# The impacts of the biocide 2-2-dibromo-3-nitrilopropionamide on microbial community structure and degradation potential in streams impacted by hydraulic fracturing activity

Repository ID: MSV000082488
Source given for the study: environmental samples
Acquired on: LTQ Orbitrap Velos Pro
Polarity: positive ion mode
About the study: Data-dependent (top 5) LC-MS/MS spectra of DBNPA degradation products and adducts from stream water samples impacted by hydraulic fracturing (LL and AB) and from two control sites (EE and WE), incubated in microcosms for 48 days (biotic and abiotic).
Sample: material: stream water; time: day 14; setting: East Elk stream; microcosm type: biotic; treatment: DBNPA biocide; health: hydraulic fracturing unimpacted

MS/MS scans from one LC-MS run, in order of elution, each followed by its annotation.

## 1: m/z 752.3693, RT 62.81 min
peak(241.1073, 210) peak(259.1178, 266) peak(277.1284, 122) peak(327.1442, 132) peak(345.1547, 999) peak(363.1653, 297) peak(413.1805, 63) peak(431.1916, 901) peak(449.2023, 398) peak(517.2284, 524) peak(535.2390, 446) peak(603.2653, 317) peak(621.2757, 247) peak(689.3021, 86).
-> Likely formula C34H54O17 ([M+NH4]+, ion C34H58NO17+). Estimated probability 0.92.
Peaks: 241.1073: C12H17O5+; 259.1178: C12H19O6+; 277.1284: C12H21O7+; 327.1442: C16H23O7+; 345.1547: C16H25O8+; 363.1653: C16H27O9+; 413.1805: C20H29O9+; 431.1916: C20H31O10+; 449.2023: C20H33O11+; 517.2284: C24H37O12+; 535.2390: C24H39O13+; 603.2653: C28H43O14+ (loss of C6H15NO3); 621.2757: C28H45O15+ (loss of C6H13NO2); 689.3021: C32H49O16+ (loss of C2H9NO)
Structure candidates for C34H54O17 [M+NH4]+, most likely first: CCOC(=O)CC(C)OC(=O)CC(C)OC(=O)CC(C)OC(=O)CC(C)OC(=O)CC(C)OC(=O)CC(C)OC(=O)CC(C)OC(=O)CC(C)O (in silico) (0.16); none of these (0.84)

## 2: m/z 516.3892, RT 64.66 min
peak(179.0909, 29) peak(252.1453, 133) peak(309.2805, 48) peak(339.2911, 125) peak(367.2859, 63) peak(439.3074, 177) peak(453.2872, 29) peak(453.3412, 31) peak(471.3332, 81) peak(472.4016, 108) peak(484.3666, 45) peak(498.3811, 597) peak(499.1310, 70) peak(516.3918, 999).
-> Best ion formula, uncertain: C28H54NO7+. Estimated probability 0.78.
Peaks: 179.0909: C7H15O5+; 252.1453: C10H22NO6+; 309.2805: C20H37O2+; 339.2911: C21H39O3+ (loss of C7H15NO4); 367.2859: C22H39O4+ (loss of C6H15NO3); 439.3074: C25H43O6+ (loss of C3H11NO); 471.3332: C26H47O7+ (loss of C2H7N); 472.4016: C27H54NO5+ (loss of CO2); 484.3666: C27H50NO6+ (loss of CH4O); 498.3811: C28H52NO6+ (loss of H2O); 516.3918: C28H54NO7+ precursor
Structure candidates for C28H53NO7 [M+H]+, most likely first: LDGCC 18:1, CCCCCCCCC=CCCCCCCCC(=O)OCC(O)COC(OCC[N+](C)(C)C)C(=O)[O-] (0.31); none of these (0.69)

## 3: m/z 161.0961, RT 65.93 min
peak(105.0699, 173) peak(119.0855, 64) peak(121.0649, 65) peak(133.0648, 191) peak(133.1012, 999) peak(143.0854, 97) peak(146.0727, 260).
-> The ion is C11H13O+. Estimated probability 1.00.
Peaks: 105.0699: C8H9+ (loss of C3H4O); 119.0855: C9H11+ (loss of C2H2O); 121.0649: C8H9O+ (loss of C3H4); 133.0648: C9H9O+ (loss of C2H4); 133.1012: C10H13+ (loss of CO); 143.0854: C11H11+ (loss of H2O); 146.0727: C10H10O+•

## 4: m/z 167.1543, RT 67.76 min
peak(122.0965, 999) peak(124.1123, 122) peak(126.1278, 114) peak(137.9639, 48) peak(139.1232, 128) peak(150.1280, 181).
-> The ion is C10H19N2+. Estimated probability 1.00.
Peaks: 122.0965: C8H12N+ (loss of C2H7N); 124.1123: C8H14N+ (loss of C2H5N); 126.1278: C8H16N+ (loss of C2H3N); 139.1232: C8H15N2+ (loss of C2H4); 150.1280: C10H16N+ (loss of NH3)
